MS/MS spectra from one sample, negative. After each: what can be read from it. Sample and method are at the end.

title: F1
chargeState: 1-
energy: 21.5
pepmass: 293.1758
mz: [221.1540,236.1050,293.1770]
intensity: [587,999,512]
ion: ["C14H21O2- (C3H4O2 lost)","C13H16O4-•","C17H25O4- (precursor)"]
ID: Likely formula C17H26O4 ([M-H]-, ion C17H25O4-). Confidence 0.96. It comes off at 17.8 min.

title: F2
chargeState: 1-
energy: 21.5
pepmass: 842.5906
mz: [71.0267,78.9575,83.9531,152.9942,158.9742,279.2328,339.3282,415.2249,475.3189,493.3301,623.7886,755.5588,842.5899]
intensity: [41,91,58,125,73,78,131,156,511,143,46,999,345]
ion: [null,null,null,null,null,"C18H31O2-",null,"C21H36O6P-","C25H48O6P-","C25H50O7P-",null,"C43H80O8P- (C3H5NO2 lost)","C46H85NO10P- (precursor)"]
ID: Likely formula C46H86NO10P ([M-H]-, ion C46H85NO10P-). Class: Glycerophospholipids. Confidence 1.00. It comes off at 18.3 min.

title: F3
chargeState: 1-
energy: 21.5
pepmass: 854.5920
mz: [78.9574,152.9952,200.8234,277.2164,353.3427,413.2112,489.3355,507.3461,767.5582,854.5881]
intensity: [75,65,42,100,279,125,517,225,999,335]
ion: [null,"C3H6O5P-",null,"C18H29O2-","C23H45O2-","C28H29O3-","C26H50O6P-","C26H52O7P-","C44H80O8P- (C3H5NO2 lost)","C47H85NO10P- (precursor)"]
ID: [M-H]- of PS 18:3_23:0, C47H86NO10P (rule-based lipid annotation). It comes off at 18.2 min.

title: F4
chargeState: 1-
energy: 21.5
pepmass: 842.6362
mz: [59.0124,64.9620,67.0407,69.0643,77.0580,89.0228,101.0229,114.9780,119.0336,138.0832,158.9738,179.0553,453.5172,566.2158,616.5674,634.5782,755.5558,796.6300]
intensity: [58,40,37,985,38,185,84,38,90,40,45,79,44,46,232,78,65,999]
ion: [null,null,null,null,null,null,null,null,null,null,null,"C6H11O6-",null,null,"C40H74NO3-","C40H76NO4-",null,"C46H86NO9- (CH2O2 lost)"]
ID: The ion is C47H88NO11-. Class: Sphingolipids. Confidence 1.00. It comes off at 17.7 min.

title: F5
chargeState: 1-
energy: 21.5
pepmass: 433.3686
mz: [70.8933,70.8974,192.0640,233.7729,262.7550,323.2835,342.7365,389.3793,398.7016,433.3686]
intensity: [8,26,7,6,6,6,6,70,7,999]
ion: [null,null,null,null,null,null,null,"C27H49O- (CO2 lost)",null,"C28H49O3- (precursor)"]
ID: The ion is C28H49O3-. Confidence 0.98. It comes off at 17.9 min.

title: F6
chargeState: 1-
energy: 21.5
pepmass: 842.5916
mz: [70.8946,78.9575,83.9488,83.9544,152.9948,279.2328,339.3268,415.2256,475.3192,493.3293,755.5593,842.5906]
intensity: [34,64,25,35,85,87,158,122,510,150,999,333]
ion: [null,null,null,null,"C3H6O5P-","C18H31O2-","C22H43O2-","C21H36O6P-","C25H48O6P-","C25H50O7P-","C43H80O8P- (C3H5NO2 lost)","C46H85NO10P- (precursor)"]
ID: Likely formula C46H86NO10P ([M-H]-, ion C46H85NO10P-). Confidence 1.00. It comes off at 18.7 min.

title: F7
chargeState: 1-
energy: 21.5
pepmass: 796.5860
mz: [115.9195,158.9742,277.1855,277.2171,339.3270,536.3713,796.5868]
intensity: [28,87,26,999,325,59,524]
ion: [null,null,null,"C18H29O2-","C22H43O2-","C27H55NO7P-","C45H83NO8P- (precursor)"]
ID: phosphatidylethanolamine; PE 18:3_22:0; C45H84NO8P; [M-H]-. Double-bond positions are not determined. It comes off at 18.8 min.

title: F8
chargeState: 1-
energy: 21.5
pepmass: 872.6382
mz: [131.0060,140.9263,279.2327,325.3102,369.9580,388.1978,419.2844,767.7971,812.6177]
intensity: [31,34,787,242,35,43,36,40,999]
ion: [null,null,"C18H31O2-","C21H41O2-",null,null,null,null,"C46H87NO8P- (C2H4O2 lost)"]
ID: Head-group and chain ions give phosphatidylcholine: PC 18:2_21:0, C47H90NO8P, [M+HCOO]-. Double-bond positions are not determined. It comes off at 18.5 min.

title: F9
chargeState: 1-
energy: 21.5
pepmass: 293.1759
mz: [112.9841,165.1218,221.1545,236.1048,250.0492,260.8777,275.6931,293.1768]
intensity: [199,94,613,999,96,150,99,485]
ion: [null,null,"C14H21O2- (C3H4O2 lost)","C13H16O4-•",null,null,null,"C17H25O4- (precursor)"]
ID: Likely formula C17H26O4 ([M-H]-, ion C17H25O4-). Confidence 0.96. It comes off at 18.3 min.
Chance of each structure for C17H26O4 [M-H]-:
- 0.36 CC(C)(C)C1=CC(O)(CCC(=O)O)C=C(C(C)(C)C)C1=O
- 0.04 CCOC(=O)C1=CC(O)(C(C)(C)C)C(=O)C(C(C)(C)C)=C1
- 0.04 (3,5-ditert-butyl-4-hydroxyphenyl) 3-hydroxypropanoate, CC(C)(C)c1cc(OC(=O)CCO)cc(C(C)(C)C)c1O
- 0.56 other

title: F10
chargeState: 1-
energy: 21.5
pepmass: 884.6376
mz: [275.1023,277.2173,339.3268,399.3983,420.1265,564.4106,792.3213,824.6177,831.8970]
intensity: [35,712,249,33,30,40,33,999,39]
ion: [null,"C18H29O2-","C22H43O2-",null,null,null,null,"C47H87NO8P- (C2H4O2 lost)",null]
ID: Head-group and chain ions give phosphatidylcholine: PC 18:3_22:0, C48H90NO8P, [M+HCOO]-. It comes off at 18.3 min.

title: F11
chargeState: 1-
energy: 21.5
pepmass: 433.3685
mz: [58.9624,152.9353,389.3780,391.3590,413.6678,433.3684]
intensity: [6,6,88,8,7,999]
ion: [null,null,"C27H49O- (CO2 lost)",null,null,"C28H49O3- (precursor)"]
ID: The ion is C28H49O3-. Confidence 0.98. It comes off at 18.5 min.

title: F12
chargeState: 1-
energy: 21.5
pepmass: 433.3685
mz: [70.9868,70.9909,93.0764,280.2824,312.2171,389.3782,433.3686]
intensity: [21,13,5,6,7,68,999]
ion: [null,null,null,null,null,"C27H49O- (CO2 lost)","C28H49O3- (precursor)"]
ID: Likely formula C28H50O3 ([M-H]-, ion C28H49O3-). Confidence 0.97. It comes off at 18.1 min.
Chance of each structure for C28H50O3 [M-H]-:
- 0.11 4-hydroxy-6-tricosylpyran-2-one, CCCCCCCCCCCCCCCCCCCCCCCc1cc(O)cc(=O)o1
- 0.03 CCCCCCCCCCCCCCCCCCCCCCCCC1=CC(=O)OC1=O (in silico)
- 0.86 other

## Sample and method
Organism or sample type: Solanum lycopersicum
Instrument: Thermo Q Exactive Plus Orbitrap
Method: C30 reversed phase, negative mode
Extract: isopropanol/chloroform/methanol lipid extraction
Treatment: hypoxia (48 h waterlogging)
Material: roots
Strain: Moneymaker
This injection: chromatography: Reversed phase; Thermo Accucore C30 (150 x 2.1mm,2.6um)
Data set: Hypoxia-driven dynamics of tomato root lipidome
